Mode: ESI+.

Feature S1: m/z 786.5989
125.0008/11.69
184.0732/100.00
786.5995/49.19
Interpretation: [M+H]+ of PC 36:2, C44H84NO8P (rule-based lipid annotation). Eluted at 10.5 min.
Fragment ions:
  125.0008: C2H6O4P+
  184.0732: C5H15NO4P+
  786.5995: precursor

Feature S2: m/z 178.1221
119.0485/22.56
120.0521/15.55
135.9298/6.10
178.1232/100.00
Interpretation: Composition C11H16NO+; not identified further. Eluted at 12.6 min.
Fragment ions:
  119.0485: C8H7O+ (C3H9N lost)
  178.1232: precursor

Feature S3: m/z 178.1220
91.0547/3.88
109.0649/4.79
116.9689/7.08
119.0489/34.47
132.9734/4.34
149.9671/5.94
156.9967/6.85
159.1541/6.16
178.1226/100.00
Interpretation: Composition C11H16NO+; not identified further. Eluted at 1.7 min.
Fragment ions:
  91.0547: C7H7+ (C4H9NO lost)
  109.0649: C7H9O+ (C4H7N lost)
  119.0489: C8H7O+ (C3H9N lost)
  178.1226: precursor

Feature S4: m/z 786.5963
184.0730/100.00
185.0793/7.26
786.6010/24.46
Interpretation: phosphatidylcholine; PC 36:2; C44H84NO8P; [M+H]+. Only the total of carbons and double bonds is known. Eluted at 11.5 min.
Fragment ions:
  184.0730: C5H15NO4P+
  185.0793: C9H13O4+
  786.6010: precursor

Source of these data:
Acquired on: maXis
Run type: blank
Dataset: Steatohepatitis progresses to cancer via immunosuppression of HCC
